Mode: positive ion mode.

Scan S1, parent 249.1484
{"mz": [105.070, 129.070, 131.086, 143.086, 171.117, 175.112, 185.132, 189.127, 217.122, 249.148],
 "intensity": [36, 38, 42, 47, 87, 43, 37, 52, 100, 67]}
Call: Peaks explained: 217.122 C14H17O2+, 189.127 C13H17O+, 171.117 C13H15+, 143.086 C11H11+. Composition C15H21O3+; not identified further. Estimated probability 1.00. Eluted at 566 s.

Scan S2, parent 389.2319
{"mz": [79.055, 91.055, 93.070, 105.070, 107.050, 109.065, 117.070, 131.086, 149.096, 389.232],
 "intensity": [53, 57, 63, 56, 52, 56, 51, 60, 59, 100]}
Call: Fragments: 149.096 C10H13O+, 131.086 C10H11+, 93.070 C7H9+. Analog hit: Canrenoic acid | CC12CCC(=O)C=C1C=CC1C2CCC2(C)C1CCC2(O)CCC(=O)O | [M+H]+ | delta +30.0106 | +CH2O. 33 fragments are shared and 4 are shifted. Formula C23H32O5, [M+H]+. The scaffold is a hypothesis. Eluted at 567 s.

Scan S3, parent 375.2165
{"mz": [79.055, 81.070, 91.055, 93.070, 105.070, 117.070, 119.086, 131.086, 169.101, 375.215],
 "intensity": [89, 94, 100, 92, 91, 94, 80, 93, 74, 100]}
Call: Assigned ions: 117.070 C9H9+, 91.055 C7H7+. Composition C22H31O5+; not identified further. Estimated probability 1.00. Eluted at 568 s.

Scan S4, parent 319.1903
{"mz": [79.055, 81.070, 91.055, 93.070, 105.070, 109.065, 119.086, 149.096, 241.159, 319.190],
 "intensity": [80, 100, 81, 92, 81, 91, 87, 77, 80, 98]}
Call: Fragment formulas: 93.070 C7H9+, 81.070 C6H9+. Ion C19H27O4+, likely [M+H]+ of C19H26O4; structure open. Estimated probability 0.83. Eluted at 569 s.

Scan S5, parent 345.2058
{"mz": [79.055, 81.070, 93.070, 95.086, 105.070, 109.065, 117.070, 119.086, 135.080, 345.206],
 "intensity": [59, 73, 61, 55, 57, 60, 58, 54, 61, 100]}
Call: Fragments: 93.070 C7H9+, 81.070 C6H9+. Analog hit: Plomestane | C#CCC12CCC(=O)C=C1CCC1C3CCC(=O)C3(C)CCC12 | [M+H]+ | delta +34.0055 | +H2O2. 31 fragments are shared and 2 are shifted. Likely C21H28O4, observed as [M+H]+. The formula is firmer than the structure. Eluted at 567 s.

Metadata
Source given for the study: environmental samples
MS platform: Q Exactive
Extract: PPL solid-phase extraction
Material: seawater dissolved organic matter
Method: positive mode
Title: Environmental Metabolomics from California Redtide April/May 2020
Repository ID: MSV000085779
